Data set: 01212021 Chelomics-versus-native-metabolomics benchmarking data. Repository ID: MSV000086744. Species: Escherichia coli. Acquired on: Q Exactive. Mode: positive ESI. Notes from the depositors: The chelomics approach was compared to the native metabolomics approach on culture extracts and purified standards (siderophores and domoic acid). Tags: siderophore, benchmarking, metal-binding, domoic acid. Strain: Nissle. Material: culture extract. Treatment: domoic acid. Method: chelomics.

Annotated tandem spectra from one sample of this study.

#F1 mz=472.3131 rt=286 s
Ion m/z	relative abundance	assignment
171.113	100	C8H15N2O2+
242.150	79	C11H20N3O3+
86.097	68	C5H12N+
313.224	41	C15H29N4O3+
143.118	38	C7H15N2O+
341.219	23	C16H29N4O4+
231.171	20	C11H23N2O3+
197.129	17	C10H17N2O2+
284.197	13	C14H26N3O3+
270.182	10	C13H24N3O3+
228.134	10	C10H18N3O3+
185.165	8	C10H21N2O+
472.315	6	precursor
132.102	5	C6H14NO2+
239.176	5	C13H23N2O2+
225.160	5	C12H21N2O2+
213.160	4	C11H21N2O2+
431.066	4
383.265	4
189.124	4
355.271	4
185.129	3
129.066	3
302.207	3
183.113	3
200.139	3
203.139	3
136.076	2
Call: C22H42N5O6+; most likely C22H41N5O6 as [M+H]+. No structure assigned. Class: Polypeptides.

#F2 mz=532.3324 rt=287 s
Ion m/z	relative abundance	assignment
173.129	100	C8H17N2O2+
86.097	94	C5H12N+
201.124	86	C9H17N2O3+
284.161	79	C13H22N3O4+
155.118	51	C8H15N2O+
183.113	51	C9H15N2O2+
266.150	49	C13H20N3O3+
383.229	44	C18H31N4O5+
136.076	30	C8H10NO+
314.207	29	C15H28N3O4+
231.170	26	C11H23N2O3+
401.241	24	C18H33N4O6+
532.328	21	precursor
84.045	20	C4H6NO+
373.245	16	C17H33N4O5+
355.235	14	C17H31N4O4+
302.172	13	C13H24N3O5+
137.080	12
332.219	12	C15H30N3O5+
270.145	11	C12H20N3O4+
171.076	11	C7H11N2O3+
365.218	9	C17H33O8+
330.153	8
337.223	8
130.087	8	C6H12NO2+
233.150	7	C10H21N2O4+
132.102	7	C6H14NO2+
128.107	7	C7H14NO+
Call: C24H46N5O8+; most likely C24H45N5O8 as [M+H]+. No structure assigned.

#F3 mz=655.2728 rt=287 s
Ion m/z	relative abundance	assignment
136.076	100	C8H10NO+
159.092	62	C10H11N2+
259.108	35	C14H15N2O3+
276.135	20	C14H18N3O3+
362.135	14	C17H20N3O6+
380.145	10	C17H22N3O7+
199.072	10	C8H11N2O4+
350.150	9	C20H20N3O3+
191.082	8	C10H11N2O2+
181.061	7	C8H9N2O3+
144.081	6	C10H10N+
322.155	6	C19H20N3O2+
132.081	6	C9H10N+
187.087	5	C11H11N2O+
130.065	5	C9H8N+
548.214	4	C28H30N5O7+
566.223	4	C28H32N5O8+ (loss of C3H7NO2)
538.230	4	C27H32N5O7+
171.076	4	C7H11N2O3+
217.082	4	C8H13N2O5+
520.217	3
170.060	3
189.087	3
119.049	3
86.097	3
439.199	3
316.130	2
Call: C31H39N6O10+; most likely C31H38N6O10 as [M+H]+. No structure assigned. Class: Polypeptides.
Candidates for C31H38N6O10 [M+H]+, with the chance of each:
  CC(NC(=O)C(Cc1c[nH]c2ccccc12)NC(=O)C(Cc1ccc(O)cc1)NC(=O)C(CO)NC(=O)C(N)CCC(=O)O)C(=O)O (in silico), p=21%
  not listed, p=79%

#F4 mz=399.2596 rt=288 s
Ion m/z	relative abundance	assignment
286.176	100	C13H24N3O4+
399.261	55	precursor
155.082	51	C7H11N2O2+
86.097	41	C5H12N+
229.155	23	C11H21N2O3+
127.087	20	C6H11N2O+
183.149	17	C10H19N2O+
211.144	17	C11H19N2O2+
268.166	12	C13H22N3O3+
189.123	8	C8H17N2O3+
120.081	7	C8H10N+
261.069	7
173.071	6	C10H9N2O+
319.702	5
129.103	5	C6H13N2O+
253.167	4
143.118	4	C7H15N2O+
132.102	4
240.171	4
367.079	3
98.060	3
173.092	3
161.071	3
136.076	3
126.055	2
103.021	2
230.158	2
275.086	2
Call: C19H35N4O5+; most likely C19H34N4O5 as [M+H]+. No structure assigned. Class: Polypeptides.

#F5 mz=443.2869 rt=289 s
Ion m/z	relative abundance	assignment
86.097	100	C5H12N+
443.287	55	precursor
171.113	48	C8H15N2O2+
199.108	40	C9H15N2O3+
183.149	38	C10H19N2O+
120.081	26	C8H10N+
312.192	26	C15H26N3O4+
211.144	26	C11H19N2O2+
245.186	23	C12H25N2O3+
342.239	12	C17H32N3O4+
330.203	12	C15H28N3O5+
181.098	9	C9H13N2O2+
215.139	9	C10H19N2O3+
166.087	8	C9H12NO2+
294.182	7	C15H24N3O3+
129.102	7	C6H13N2O+
136.076	7	C8H10NO+
84.081	7	C5H10N+
229.155	5	C11H21N2O3+
187.144	5	C9H19N2O2+
155.081	5	C7H11N2O2+
233.150	5	C10H21N2O4+
425.277	4	C21H37N4O5+ (loss of H2O)
153.103	4	C8H13N2O+
84.045	4
87.055	3
132.102	3
88.039	3
Call: C21H39N4O6+; most likely C21H38N4O6 as [M+H]+. No structure assigned.

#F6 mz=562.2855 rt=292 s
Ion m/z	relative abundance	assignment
562.287	100	precursor
449.204	64	C21H29N4O7+
120.081	60	C8H10N+
86.097	54	C5H12N+
155.082	46	C7H11N2O2+
227.103	42	C10H15N2O4+
183.149	37	C10H19N2O+
199.108	33	C9H15N2O3+
211.144	32	C11H19N2O2+
302.150	18	C16H20N3O3+
177.103	17	C10H13N2O+
340.187	16	C16H26N3O5+
295.129	15	C14H19N2O5+
148.061	14	C5H10NO4+
231.113	13	C13H15N2O2+
415.233	10
223.108	9	C11H15N2O3+
387.238	9
217.134	9	C13H17N2O+
102.055	9	C4H8NO2+
84.044	8	C4H6NO+
259.107	7	C14H15N2O3+
432.073	7
205.097	6	C11H13N2O2+
104.053	6
98.060	6	C5H8NO+
245.128	6	C14H17N2O2+
169.097	6	C8H13N2O2+
Call: C27H40N5O8+; most likely C27H39N5O8 as [M+H]+. No structure assigned. Class: Polypeptides.
Candidates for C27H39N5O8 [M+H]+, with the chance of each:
  CC(C)CC(N)C(=O)N1CCCC1C(=O)NCC(=O)NC(Cc1ccccc1)C(=O)NC(CCC(=O)O)C(=O)O (in silico), p=7%
  CCC(C)C(N)C(=O)N1CCCC1C(=O)NCC(=O)NC(Cc1ccccc1)C(=O)NC(CCC(=O)O)C(=O)O (in silico), p=4%
  not listed, p=89%

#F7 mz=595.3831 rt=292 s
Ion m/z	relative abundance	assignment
595.383	100	precursor
86.097	61	C5H12N+
211.144	34	C11H19N2O2+
407.266	29	C21H35N4O4+
183.149	27	C10H19N2O+
308.197	23	C16H26N3O3+
310.214	15	C16H28N3O3+
98.060	15	C5H8NO+
126.055	13	C6H8NO2+
195.113	12	C10H15N2O2+
120.081	12	C8H10N+
185.165	11	C10H21N2O+
520.350	11	C27H46N5O5+ (loss of C2H5NO2)
379.270	11
197.129	9	C10H17N2O2+
136.076	8	C8H10NO+
213.160	8	C11H21N2O2+
189.124	5	C8H17N2O3+
167.118	5	C9H15N2O+
297.201	4
159.092	3	C10H11N2+
296.197	3	C15H26N3O3+
129.103	3	C6H13N2O+
282.117	2
187.144	2
274.712	2
280.201	2
121.085	2
Call: C29H51N6O7+; most likely C29H50N6O7 as [M+H]+. No structure assigned. Class: Polypeptides.

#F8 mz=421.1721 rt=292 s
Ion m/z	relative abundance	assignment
244.096	100	C12H12N4O2+•
378.154	63
379.162	51	C17H23N4O6+ (loss of C2H2O)
243.088	37	C12H11N4O2+
421.172	18	precursor
362.135	5	C17H20N3O6+ (loss of C2H5NO)
86.097	4	C5H12N+
245.104	3
Call: C19H25N4O7+; most likely C19H24N4O7 as [M+H]+. No structure assigned.
Candidates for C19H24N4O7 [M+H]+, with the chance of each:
  CC(=O)N1c2cc(C)c(C)cc2N(CC(O)C(O)C(O)CO)c2[nH]c(=O)[nH]c(=O)c21 (in silico), p=20%
  not listed, p=80%

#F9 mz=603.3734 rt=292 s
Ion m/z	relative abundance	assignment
86.097	100	C5H12N+
199.181	44	C11H23N2O+
227.176	26	C12H23N2O2+
215.139	22	C10H19N2O3+
603.375	22	precursor
341.183	17	C15H25N4O5+
228.098	16	C9H14N3O4+
233.149	13	C10H21N2O4+
284.198	12	C14H26N3O3+
284.162	12
454.267	11	C21H36N5O6+
359.192	9	C15H27N4O6+
244.129	8	C10H18N3O4+
132.102	8	C6H14NO2+
371.230	7
189.087	7	C7H13N2O4+
240.135	7	C11H18N3O3+
171.114	6	C8H15N2O2+
472.276	6	C21H38N5O7+
169.134	5	C9H17N2O+
567.356	5
120.081	5	C8H10N+
436.256	5	C20H38NO9+
353.221	5
187.145	4	C9H19N2O2+
323.173	4	C15H23N4O4+
171.077	4	C7H11N2O3+
147.077	4	C5H11N2O3+
Call: C27H51N6O9+; most likely C27H50N6O9 as [M+H]+. No structure assigned. Class: Carboxylic acids and derivatives.

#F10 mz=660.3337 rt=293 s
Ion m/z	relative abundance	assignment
258.160	100	C15H20N3O+
414.214	99
101.071	75	C4H9N2O+
159.092	68	C10H11N2+
134.045	68	C4H8NO4+
241.134	62	C15H17N2O+
357.177	54	C15H25N4O6+
286.155	53	C16H20N3O2+
197.129	51	C10H17N2O2+
196.145	42	C10H18N3O+
84.045	41	C4H6NO+
214.155	39	C10H20N3O2+
375.188	30	C15H27N4O7+
170.060	29	C11H8NO+
86.097	26	C5H12N+
130.065	26	C9H8N+
186.128	22	C13H16N+
228.134	19	C10H18N3O3+
224.139	19	C11H18N3O2+
187.087	18	C11H11N2O+
527.297	17
358.160	17
213.139	16	C14H17N2+
397.187	16
242.150	16	C11H20N3O3+
660.336	14	precursor
129.066	13	C5H9N2O2+
269.129	12	C16H17N2O2+
Call: C31H46N7O9+; most likely C31H45N7O9 as [M+H]+. No structure assigned. Class: Carboxylic acids and derivatives.
Candidates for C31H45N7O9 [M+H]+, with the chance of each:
  CCC(C)C(NC(=O)C(CCC(N)=O)NC(=O)C(NC(=O)C(N)Cc1c[nH]c2ccccc12)C(C)C)C(=O)NC(CC(=O)O)C(=O)O (in silico), p=10%
  not listed, p=90%

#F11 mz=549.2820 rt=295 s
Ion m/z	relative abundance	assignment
110.071	100	C5H8N3+
303.145	44	C15H19N4O3+
120.081	37	C8H10N+
549.283	21	precursor
384.203	20	C20H26N5O3+
86.096	17	C5H12N+
155.082	16	C7H11N2O2+
285.133	12	C12H19N3O5+•
127.086	12	C6H11N2O+
136.075	10	C8H10NO+
366.193	9	C20H24N5O2+
129.102	7	C6H13N2O+
219.150	7	C13H19N2O+
156.077	7	C6H10N3O2+
390.220	6
237.136	5	C11H17N4O2+
257.140	5
319.147	4
418.215	4
402.214	4
138.067	3
288.158	3
115.087	3
183.150	3
133.061	3
128.090	3
318.144	3
436.225	3
Call: C29H37N6O5+; most likely C29H36N6O5 as [M+H]+. No structure assigned. Class: Polypeptides.
Candidates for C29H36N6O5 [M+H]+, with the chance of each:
  CC(C)C(NC(=O)C(N)Cc1ccccc1)C(=O)NC(Cc1cnc[nH]1)C(=O)NC(Cc1ccccc1)C(=O)O (in silico), p=13%
  not listed, p=87%

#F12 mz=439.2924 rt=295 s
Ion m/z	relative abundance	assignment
183.149	100	C10H19N2O+
211.144	97	C11H19N2O2+
86.097	79	C5H12N+
439.291	48	precursor
229.155	40	C11H21N2O3+
324.229	35	C17H30N3O3+
116.071	28	C5H10NO2+
326.208	21	C16H28N3O4+
120.081	15	C8H10N+
98.060	7	C5H8NO+
126.056	7	C6H8NO2+
84.081	4
110.071	3
159.092	3
129.102	3
382.664	3
130.065	3
331.294	3
136.076	3
250.132	3
Call: C22H39N4O5+; most likely C22H38N4O5 as [M+H]+. No structure assigned. Class: Polypeptides.
Candidates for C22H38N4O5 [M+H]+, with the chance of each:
  CC(C)CC(N)C(=O)N1CCCC1C(=O)NC(CC(C)C)C(=O)N1CCCC1C(=O)O (in silico), p=7%
  CCC(C)C(N)C(=O)N1CCCC1C(=O)NC(CC(C)C)C(=O)N1CCCC1C(=O)O (in silico), p=4%
  CCC(C)C(NC(=O)C1CCCN1C(=O)C(N)CC(C)C)C(=O)N1CCCC1C(=O)O (in silico), p=3%
  not listed, p=86%

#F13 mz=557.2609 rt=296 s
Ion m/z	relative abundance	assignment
136.076	100	C8H10NO+
329.150	46	C18H21N2O4+
229.118	36	C10H17N2O4+
201.123	29	C9H17N2O3+
166.086	12	C9H12NO2+
120.081	8	C8H10N+
102.055	6	C4H8NO2+
392.182	5	C19H26N3O6+
86.097	4
265.118	4
247.108	3
183.113	3
119.049	3
312.123	3
91.054	2
206.081	2
Call: C28H37N4O8+; most likely C28H36N4O8 as [M+H]+. No structure assigned. Class: Polypeptides.
Candidates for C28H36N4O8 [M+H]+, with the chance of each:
  CC(C)C(N)C(=O)NC(CCC(=O)O)C(=O)NC(Cc1ccc(O)cc1)C(=O)NC(Cc1ccccc1)C(=O)O, p=23%
  not listed, p=77%

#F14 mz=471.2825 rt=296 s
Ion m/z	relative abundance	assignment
358.198	100	C16H28N3O6+
471.282	100	precursor
227.103	88	C10H15N2O4+
199.108	62	C9H15N2O3+
243.134	60	C11H19N2O4+
183.149	51	C10H19N2O+
211.144	46	C11H19N2O2+
86.097	40	C5H12N+
340.187	32	C16H26N3O5+
120.081	18	C8H10N+
197.129	17	C10H17N2O2+
261.145	13	C11H21N2O5+
132.102	11	C6H14NO2+
245.113	8	C10H17N2O5+
102.055	7	C4H8NO2+
98.060	7	C5H8NO+
126.055	4	C6H8NO2+
169.097	4
84.045	4
136.076	3
225.123	3
453.270	3
141.102	3
312.192	2
223.109	2
110.071	2
322.177	2
Call: C22H39N4O7+; most likely C22H38N4O7 as [M+H]+. No structure assigned.

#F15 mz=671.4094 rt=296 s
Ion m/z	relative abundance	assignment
86.097	100	C5H12N+
147.076	41	C5H11N2O3+
384.261	36
299.171	35
412.256	31
260.161	30
197.129	25	C10H17N2O2+
143.118	20	C7H15N2O+
671.408	15	precursor
525.339	13	C25H45N6O6+
310.213	13	C16H28N3O3+
130.050	12	C5H8NO3+
271.176	11	C12H23N4O3+
367.234	11
171.113	11	C8H15N2O2+
497.343	10
242.150	10	C11H20N3O3+
211.181	9	C12H23N2O+
169.133	7	C9H17N2O+
239.176	7	C13H23N2O2+
228.134	6	C10H18N3O3+
284.199	5
254.149	5
341.218	5
224.140	4	C11H18N3O2+
313.224	4
480.319	4
366.250	3
Call: C30H55N8O9+; most likely C30H54N8O9 as [M+H]+. No structure assigned.

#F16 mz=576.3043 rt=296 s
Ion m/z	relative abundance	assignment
227.103	100	C10H15N2O4+
86.097	93	C5H12N+
576.302	92	precursor
183.149	82	C10H19N2O+
211.144	69	C11H19N2O2+
199.108	55	C9H15N2O3+
120.081	49	C8H10N+
340.187	37	C16H26N3O5+
463.216	35
231.113	27	C13H15N2O2+
300.193	27	C14H26N3O4+
286.156	23	C16H20N3O2+
374.169	22
237.123	22	C12H17N2O3+
287.158	17	C11H21N5O4+•
127.087	17	C6H11N2O+
487.253	15
90.055	14	C3H8NO2+
459.260	14	C24H35N4O5+
243.135	13	C11H19N2O4+
249.124	12	C13H17N2O3+
245.131	12
159.092	12	C10H11N2+
102.055	12	C4H8NO2+
215.139	12	C10H19N2O3+
259.108	12	C14H15N2O3+
247.111	11	C18H15O+
136.076	11	C8H10NO+
Call: C28H42N5O8+; most likely C28H41N5O8 as [M+H]+. No structure assigned. Class: Polypeptides.

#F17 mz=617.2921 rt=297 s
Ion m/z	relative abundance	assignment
617.293	100	precursor
188.071	58	C11H10NO2+
86.097	50	C5H12N+
183.149	48	C10H19N2O+
300.119	48	C12H18N3O6+
205.097	41	C11H13N2O2+
504.209	39	C23H30N5O8+
185.092	36	C8H13N2O3+
211.144	30	C11H19N2O2+
413.204	29	C18H29N4O7+
157.097	27	C7H13N2O2+
159.092	23	C10H11N2+
282.109	22	C12H16N3O5+
157.134	21	C8H17N2O+
320.125	21	C15H18N3O5+
201.124	14	C9H17N2O3+
244.130	14	C10H18N3O4+
298.176	14	C14H24N3O4+
173.129	13	C8H17N2O2+
468.284	10
229.118	9	C10H17N2O4+
369.215	9
185.128	9	C9H17N2O2+
430.073	8
98.060	8	C5H8NO+
129.103	8	C6H13N2O+
351.203	8
167.082	7	C8H11N2O2+
Call: C29H41N6O9+; most likely C29H40N6O9 as [M+H]+. No structure assigned. Class: Polypeptides.
Candidates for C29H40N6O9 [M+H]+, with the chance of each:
  CC(C)CC(N)C(=O)N1CCCC1C(=O)NC(CO)C(=O)NC(CC(=O)O)C(=O)NC(Cc1c[nH]c2ccccc12)C(=O)O (in silico), p=12%
  CCC(C)C(N)C(=O)N1CCCC1C(=O)NC(CO)C(=O)NC(CC(=O)O)C(=O)NC(Cc1c[nH]c2ccccc12)C(=O)O (in silico), p=4%
  not listed, p=84%

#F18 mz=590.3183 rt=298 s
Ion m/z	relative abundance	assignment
227.103	100	C10H15N2O4+
590.318	70	precursor
199.108	61	C9H15N2O3+
120.081	42	C8H10N+
169.134	41	C9H17N2O+
491.250	38	C24H35N4O7+ (loss of C5H9NO)
197.129	37	C10H17N2O2+
326.171	33	C15H24N3O5+
265.155	26	C14H21N2O3+
374.171	25	C19H24N3O5+
118.086	20	C5H12NO2+
473.239	18	C24H33N4O6+
249.124	14	C13H17N2O3+
445.245	13	C23H33N4O5+
231.113	12	C13H15N2O2+
102.055	10	C4H8NO2+
277.118	8	C14H17N2O4+
98.060	7	C5H8NO+
86.097	6	C5H12N+
259.108	5	C14H15N2O3+
308.161	4	C15H22N3O4+
219.149	4
84.045	4
376.187	4
298.176	4
126.055	3
392.183	2
346.177	2
Call: C29H44N5O8+; most likely C29H43N5O8 as [M+H]+. No structure assigned. Class: Polypeptides.
Candidates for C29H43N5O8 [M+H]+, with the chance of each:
  CC(C)C(N)C(=O)N1CCCC1C(=O)NC(CCC(=O)O)C(=O)NC(Cc1ccccc1)C(=O)NC(C(=O)O)C(C)C (in silico), p=21%
  not listed, p=79%

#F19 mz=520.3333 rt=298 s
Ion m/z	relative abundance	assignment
89.060	100	C4H9O2+ (*CCOCCO)
133.086	68	C6H13O3+ (*CCOCCOCCO)
177.112	19	C8H17O4+ (*CCOCCOCCOCCO)
503.306	16	C22H47O12+ (loss of NH3)
87.044	10	C4H7O2+
86.097	4
221.138	4	C10H21O5+ (*CCOCCOCCOCCOCCO)
131.070	4	C6H11O3+
120.081	3
283.176	2
Call: C22H46O12, seen as [M+NH4]+. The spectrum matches undecaethylene glycol, O(CCOCCOCCOCCOCCO)CCOCCOCCOCCOCCOCCO (MSI level 2). Compound class: Organooxygen compounds.

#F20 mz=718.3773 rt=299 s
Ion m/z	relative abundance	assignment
718.377	100	precursor
169.134	87	C9H17N2O+
183.149	67	C10H19N2O+
211.144	65	C11H19N2O2+
120.081	46	C8H10N+
369.177	38
197.129	29	C10H17N2O2+
86.097	22	C5H12N+
254.150	20	C12H20N3O3+
482.262	17	C22H36N5O7+
605.293	15	C28H41N6O9+
310.213	14	C16H28N3O3+
237.124	13	C12H17N2O3+
272.124	11	C11H18N3O5+
98.060	10	C5H8NO+
367.234	9
235.108	9	C12H15N2O3+
629.331	8	C31H45N6O8+ (loss of C3H7NO2)
601.335	7	C30H45N6O7+
292.202	7	C16H26N3O2+
320.124	5	C15H18N3O5+
516.245	5	C25H34N5O7+
126.055	5	C6H8NO2+
488.252	5
323.173	4
285.197	4	C18H25N2O+
157.097	4	C7H13N2O2+
391.204	4
Call: C34H52N7O10+; most likely C34H51N7O10 as [M+H]+. No structure assigned. Class: Polypeptides.
Candidates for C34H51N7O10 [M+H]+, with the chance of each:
  CC(C)CC(N)C(=O)N1CCCC1C(=O)NC(C(=O)NCC(=O)NC(CC(=O)O)C(=O)NC(Cc1ccccc1)C(=O)NC(C)C(=O)O)C(C)C (in silico), p=13%
  not listed, p=87%

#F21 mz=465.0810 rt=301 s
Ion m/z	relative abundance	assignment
136.076	100	C8H10NO+
86.097	86	C5H12N+
429.060	81	C17H15BrFN8+ (loss of 2 H2O)
188.074	57	C11H9FN2+•
316.012	57
330.047	54	C10H14BrFN7+
120.081	51	C8H10N+
216.014	45
360.002	40
295.166	39	C16H19N6+
143.118	29	C7H15N2O+
331.024	28
260.004	20	C8H11BrN3O2+
278.015	18
302.150	18	C14H18N6O2+•
198.004	17	C4H10BrFN3+
200.037	16
447.071	14	C17H17BrFN8O+ (loss of H2O)
171.113	14	C8H15N2O2+
377.030	11	C15H13BrFN5O+•
173.129	11
265.155	10
160.006	9
233.128	9
142.069	8
178.928	8
246.955	7
170.060	7	C11H8NO+
Call: Level 4: C17H18BrFN8O2 | [M+H]+.

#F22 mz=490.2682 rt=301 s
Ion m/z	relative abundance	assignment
86.097	100	C5H12N+
120.081	72	C8H10N+
431.100	26
279.171	23	C15H23N2O3+
342.145	20	C18H20N3O4+
490.271	18	precursor
254.129	16	C15H16N3O+
212.104	15	C9H14N3O3+
173.056	15	C6H9N2O4+
190.083	14	C6H12N3O4+
280.054	14
227.118	14	C14H15N2O+
195.076	13	C9H11N2O3+
255.113	13	C15H15N2O2+
449.107	13
184.108	13	C8H14N3O2+
359.172	13	C18H23N4O4+
217.134	12	C13H17N2O+
341.162	11	C18H21N4O3+
300.135	11	C16H18N3O3+
262.043	11
87.055	11	C3H7N2O+
376.224	10	C20H30N3O4+
456.211	10
360.157	10
159.092	9	C10H11N2+
283.167	8	C14H23N2O4+
245.129	8	C14H17N2O2+
Call: C24H36N5O6+; most likely C24H35N5O6 as [M+H]+. No structure assigned.
